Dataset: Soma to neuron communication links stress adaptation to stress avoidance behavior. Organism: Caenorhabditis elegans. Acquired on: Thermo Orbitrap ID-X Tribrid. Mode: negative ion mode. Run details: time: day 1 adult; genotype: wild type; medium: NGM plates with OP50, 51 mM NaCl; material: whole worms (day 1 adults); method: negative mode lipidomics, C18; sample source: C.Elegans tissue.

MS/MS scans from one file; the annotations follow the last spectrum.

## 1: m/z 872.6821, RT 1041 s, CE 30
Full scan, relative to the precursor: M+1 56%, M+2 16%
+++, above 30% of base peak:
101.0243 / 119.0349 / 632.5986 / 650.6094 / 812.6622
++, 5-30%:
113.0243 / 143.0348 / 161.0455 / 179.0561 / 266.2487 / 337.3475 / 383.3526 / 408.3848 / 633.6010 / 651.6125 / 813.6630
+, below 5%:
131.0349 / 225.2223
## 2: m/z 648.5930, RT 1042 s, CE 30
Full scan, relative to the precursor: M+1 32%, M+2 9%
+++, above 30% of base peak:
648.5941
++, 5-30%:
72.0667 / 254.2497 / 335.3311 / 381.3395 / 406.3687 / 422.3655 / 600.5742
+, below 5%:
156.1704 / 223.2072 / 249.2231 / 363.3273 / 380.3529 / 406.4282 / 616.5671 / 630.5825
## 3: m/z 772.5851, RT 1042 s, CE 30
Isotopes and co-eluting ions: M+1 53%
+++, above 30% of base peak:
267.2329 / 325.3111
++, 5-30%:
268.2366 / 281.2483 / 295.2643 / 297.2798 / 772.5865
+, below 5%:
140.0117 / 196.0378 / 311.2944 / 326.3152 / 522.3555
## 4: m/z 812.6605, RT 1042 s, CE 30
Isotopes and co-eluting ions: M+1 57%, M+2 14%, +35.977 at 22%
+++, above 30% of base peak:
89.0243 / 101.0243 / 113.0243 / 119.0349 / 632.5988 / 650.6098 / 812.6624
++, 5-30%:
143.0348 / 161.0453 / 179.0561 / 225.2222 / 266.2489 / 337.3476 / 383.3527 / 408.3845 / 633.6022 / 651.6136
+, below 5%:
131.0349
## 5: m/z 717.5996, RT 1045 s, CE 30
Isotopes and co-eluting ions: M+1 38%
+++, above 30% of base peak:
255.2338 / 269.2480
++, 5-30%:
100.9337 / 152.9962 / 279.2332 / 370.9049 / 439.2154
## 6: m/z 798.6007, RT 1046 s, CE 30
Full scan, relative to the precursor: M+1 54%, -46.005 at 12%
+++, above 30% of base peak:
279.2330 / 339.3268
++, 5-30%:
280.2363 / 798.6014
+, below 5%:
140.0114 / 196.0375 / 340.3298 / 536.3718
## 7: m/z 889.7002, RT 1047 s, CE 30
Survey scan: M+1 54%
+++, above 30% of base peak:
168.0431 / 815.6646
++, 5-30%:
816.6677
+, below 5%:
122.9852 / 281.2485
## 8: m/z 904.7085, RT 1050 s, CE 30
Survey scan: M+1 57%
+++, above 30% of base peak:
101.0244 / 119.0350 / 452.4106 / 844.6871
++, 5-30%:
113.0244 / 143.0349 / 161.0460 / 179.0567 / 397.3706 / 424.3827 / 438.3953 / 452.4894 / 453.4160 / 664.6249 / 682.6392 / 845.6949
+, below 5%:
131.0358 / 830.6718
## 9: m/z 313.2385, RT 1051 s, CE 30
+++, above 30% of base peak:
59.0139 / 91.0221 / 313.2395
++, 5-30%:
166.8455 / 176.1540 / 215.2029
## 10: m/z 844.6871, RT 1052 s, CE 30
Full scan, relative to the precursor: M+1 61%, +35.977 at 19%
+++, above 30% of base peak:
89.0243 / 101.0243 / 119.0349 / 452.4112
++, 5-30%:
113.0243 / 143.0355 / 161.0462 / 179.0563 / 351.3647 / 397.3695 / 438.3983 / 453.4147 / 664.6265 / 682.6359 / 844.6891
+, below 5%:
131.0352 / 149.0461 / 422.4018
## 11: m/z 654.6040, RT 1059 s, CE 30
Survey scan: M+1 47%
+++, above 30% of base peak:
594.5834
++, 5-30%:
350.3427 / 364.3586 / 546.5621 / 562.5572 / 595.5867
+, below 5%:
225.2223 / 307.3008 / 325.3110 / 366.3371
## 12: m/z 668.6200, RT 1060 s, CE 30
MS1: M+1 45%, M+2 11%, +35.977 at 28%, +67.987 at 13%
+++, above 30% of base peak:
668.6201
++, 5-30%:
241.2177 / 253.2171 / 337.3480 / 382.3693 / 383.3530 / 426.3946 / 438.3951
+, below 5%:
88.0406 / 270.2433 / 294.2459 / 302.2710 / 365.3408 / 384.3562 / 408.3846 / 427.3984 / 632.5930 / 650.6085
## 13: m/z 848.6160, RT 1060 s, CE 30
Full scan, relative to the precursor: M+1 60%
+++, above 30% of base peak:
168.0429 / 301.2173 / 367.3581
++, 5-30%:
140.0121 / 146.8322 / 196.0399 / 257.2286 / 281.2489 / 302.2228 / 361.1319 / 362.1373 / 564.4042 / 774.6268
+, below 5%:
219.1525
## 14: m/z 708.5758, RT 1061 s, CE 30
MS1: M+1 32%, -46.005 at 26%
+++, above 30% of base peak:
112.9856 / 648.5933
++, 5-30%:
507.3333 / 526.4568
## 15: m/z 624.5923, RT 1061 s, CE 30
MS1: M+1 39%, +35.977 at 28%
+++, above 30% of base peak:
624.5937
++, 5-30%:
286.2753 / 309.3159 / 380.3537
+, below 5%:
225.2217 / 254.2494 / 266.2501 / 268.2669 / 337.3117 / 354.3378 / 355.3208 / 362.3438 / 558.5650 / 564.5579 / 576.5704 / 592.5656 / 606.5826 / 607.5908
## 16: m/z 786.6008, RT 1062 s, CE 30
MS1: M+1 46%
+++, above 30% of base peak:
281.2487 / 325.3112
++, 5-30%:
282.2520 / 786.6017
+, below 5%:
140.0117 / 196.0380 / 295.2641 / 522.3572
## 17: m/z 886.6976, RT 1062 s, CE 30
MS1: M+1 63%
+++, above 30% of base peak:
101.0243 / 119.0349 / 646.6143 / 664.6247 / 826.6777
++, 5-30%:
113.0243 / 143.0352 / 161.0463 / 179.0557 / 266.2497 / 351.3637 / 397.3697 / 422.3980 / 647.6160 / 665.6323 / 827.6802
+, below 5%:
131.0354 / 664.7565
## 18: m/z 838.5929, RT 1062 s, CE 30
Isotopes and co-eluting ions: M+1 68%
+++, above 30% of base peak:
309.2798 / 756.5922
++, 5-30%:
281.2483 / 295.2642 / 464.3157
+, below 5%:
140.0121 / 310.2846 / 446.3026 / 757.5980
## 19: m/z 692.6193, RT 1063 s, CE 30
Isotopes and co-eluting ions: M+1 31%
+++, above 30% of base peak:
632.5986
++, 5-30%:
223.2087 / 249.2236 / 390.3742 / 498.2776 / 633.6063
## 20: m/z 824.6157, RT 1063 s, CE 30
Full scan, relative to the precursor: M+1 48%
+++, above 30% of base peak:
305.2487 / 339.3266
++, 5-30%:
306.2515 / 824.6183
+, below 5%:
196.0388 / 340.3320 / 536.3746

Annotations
1 (872.6821): Likely formula C47H91NO9 ([M+CH3COO]-, ion C49H94NO11-). Class: Sphingolipids. Confidence 0.99.
Peak formulas, by exact mass: 101.0243 = C4H5O3- | 113.0243 = C5H5O3- | 119.0349 = C4H7O4- | 131.0349 = C5H7O4- | 143.0348 = C6H7O4- | 161.0455 = C6H9O5- | 179.0561 = C6H11O6- | 266.2487 = C17H32NO- | 337.3475 = C23H45O- | 383.3526 = C24H47O3- | 408.3848 = C26H50NO2- | 632.5986 = C41H78NO3- | 650.6094 = C41H80NO4- | 812.6622 = C47H90NO9- (C2H4O2 lost)
2 (648.5930): Composition C41H78NO4-; not identified further. Confidence 0.99.
Peak formulas, by exact mass: 223.2072 = C15H27O- | 249.2231 = C17H29O- | 254.2497 = C16H32NO- | 335.3311 = C23H43O- | 363.3273 = C24H43O2- | 380.3529 = C24H46NO2- | 406.3687 = C26H48NO2- | 600.5742 = C40H74NO2- (CH4O2 lost) | 616.5671 = C40H74NO3- (CH4O lost) | 630.5825 = C41H76NO3- (H2O lost) | 648.5941 = precursor
3 (772.5851): phosphatidylethanolamine; PE 17:1_21:0; C43H84NO8P; [M-H]-.
Peak formulas, by exact mass: 140.0117 = C2H7NO4P- | 267.2329 = C17H31O2- | 281.2483 = C18H33O2- | 295.2643 = C19H35O2- | 297.2798 = C19H37O2- | 325.3111 = C21H41O2- | 522.3555 = C26H53NO7P- | 772.5865 = precursor
4 (812.6605): [M-H]- of HexCer 41:1;O3, C47H91NO9. Confidence 0.98.
Peak formulas, by exact mass: 89.0243 = C3H5O3- | 101.0243 = C4H5O3- | 113.0243 = C5H5O3- | 119.0349 = C4H7O4- | 131.0349 = C5H7O4- | 143.0348 = C6H7O4- | 161.0453 = C6H9O5- | 179.0561 = C6H11O6- | 225.2222 = C15H29O- | 266.2489 = C17H32NO- | 337.3476 = C23H45O- | 383.3527 = C24H47O3- | 408.3845 = C26H50NO2- | 632.5988 = C41H78NO3- | 650.6098 = C41H80NO4- | 812.6624 = precursor
5 (717.5996): Unassigned.
6 (798.6007): Fragments are those of a phosphatidylethanolamine. Mass fits PE 18:2_22:0, C45H86NO8P, as [M-H]-.
Peak formulas, by exact mass: 279.2330 = C18H31O2- | 339.3268 = C22H43O2- | 798.6014 = precursor
7 (889.7002): [M+CH3COO]- of SM 42:1;O3, C47H95N2O7P.
Peak formulas, by exact mass: 168.0431 = C4H11NO4P- | 815.6646 = C46H92N2O7P- (C3H6O2 lost)
8 (904.7085): Likely formula C48H95NO10 ([M+CH3COO]-, ion C50H98NO12-).
Peak formulas, by exact mass: 101.0244 = C4H5O3- | 113.0244 = C5H5O3- | 119.0350 = C4H7O4- | 131.0358 = C5H7O4- | 143.0349 = C6H7O4- | 161.0460 = C6H9O5- | 179.0567 = C6H11O6- | 438.3953 = C27H52NO3- | 452.4106 = C28H54NO3- | 664.6249 = C42H82NO4- | 830.6718 = C47H92NO10- (C3H6O2 lost) | 844.6871 = C48H94NO10- (C2H4O2 lost)
9 (313.2385): Composition C18H33O4-; not identified further. Confidence 0.92.
Peak formulas, by exact mass: 59.0139 = C2H3O2- | 313.2395 = precursor
10 (844.6871): Likely formula C48H95NO10 ([M-H]-, ion C48H94NO10-). Confidence 0.96.
Peak formulas, by exact mass: 89.0243 = C3H5O3- | 101.0243 = C4H5O3- | 113.0243 = C5H5O3- | 119.0349 = C4H7O4- | 143.0355 = C6H7O4- | 161.0462 = C6H9O5- | 179.0563 = C6H11O6- | 397.3695 = C25H49O3- | 452.4112 = C28H54NO3- | 664.6265 = C42H82NO4- | 682.6359 = C42H84NO5- | 844.6891 = precursor
11 (654.6040): Composition C40H80NO5-; not identified further. Class: Sphingolipids. Confidence 1.00.
Peak formulas, by exact mass: 350.3427 = C23H44NO- | 364.3586 = C24H46NO- | 546.5621 = C37H72NO- | 562.5572 = C37H72NO2- (C3H8O3 lost) | 594.5834 = C38H76NO3- (C2H4O2 lost)
12 (668.6200): Composition C41H82NO5-; not identified further. Confidence 1.00.
Peak formulas, by exact mass: 88.0406 = C3H6NO2- | 241.2177 = C15H29O2- | 253.2171 = C16H29O2- | 270.2433 = C16H32NO2- | 302.2710 = C17H36NO3- | 337.3480 = C23H45O- | 382.3693 = C24H48NO2- | 383.3530 = C24H47O3- | 408.3846 = C26H50NO2- | 426.3946 = C26H52NO3- | 438.3951 = C27H52NO3- | 650.6085 = C41H80NO4- (H2O lost) | 668.6201 = precursor
13 (848.6160): Level 3: PE 20:5_24:0 | C49H88NO8P | [M-H]-.
Peak formulas, by exact mass: 140.0121 = C2H7NO4P- | 168.0429 = C4H11NO4P- | 281.2489 = C18H33O2- | 301.2173 = C20H29O2- | 362.1373 = C15H25NO7P- | 367.3581 = C24H47O2- | 564.4042 = C29H59NO7P-
14 (708.5758): Composition C40H77F3NO5-; not identified further. Class: Sphingolipids. This ion alone may not settle the call. Confidence 0.96.
Peak formulas, by exact mass: 112.9856 = C2F3O2-
15 (624.5923): Composition C39H78NO4-; not identified further.
Peak formulas, by exact mass: 225.2217 = C15H29O- | 254.2494 = C16H32NO- | 286.2753 = C17H36NO2- | 309.3159 = C21H41O- | 337.3117 = C22H41O2- | 354.3378 = C22H44NO2- | 355.3208 = C22H43O3- | 380.3537 = C24H46NO2- | 606.5826 = C39H76NO3- (H2O lost) | 624.5937 = precursor
16 (786.6008): PE 18:1_21:0, C44H86NO8P, [M-H]-; phosphatidylethanolamine by its class-specific fragments.
Peak formulas, by exact mass: 281.2487 = C18H33O2- | 325.3112 = C21H41O2- | 522.3572 = C26H53NO7P- | 786.6017 = precursor
17 (886.6976): Likely formula C48H93NO9 ([M+CH3COO]-, ion C50H96NO11-). Class: Sphingolipids. Confidence 0.98.
Peak formulas, by exact mass: 101.0243 = C4H5O3- | 113.0243 = C5H5O3- | 119.0349 = C4H7O4- | 131.0354 = C5H7O4- | 143.0352 = C6H7O4- | 161.0463 = C6H9O5- | 179.0557 = C6H11O6- | 266.2497 = C17H32NO- | 351.3637 = C24H47O- | 397.3697 = C25H49O3- | 646.6143 = C42H80NO3- | 664.6247 = C42H82NO4- | 826.6777 = C48H92NO9- (C2H4O2 lost)
18 (838.5929): Not annotated.
19 (692.6193): Likely formula C41H79NO3 ([M+CH3COO]-, ion C43H82NO5-). Class: Sphingolipids. Confidence 0.98.
Peak formulas, by exact mass: 390.3742 = C26H48NO- | 632.5986 = C41H78NO3- (C2H4O2 lost)
20 (824.6157): [M-H]- of PE 20:3_22:0, C47H88NO8P (rule-based lipid annotation). Double-bond positions are not determined.
Peak formulas, by exact mass: 305.2487 = C20H33O2- | 339.3266 = C22H43O2- | 824.6183 = precursor
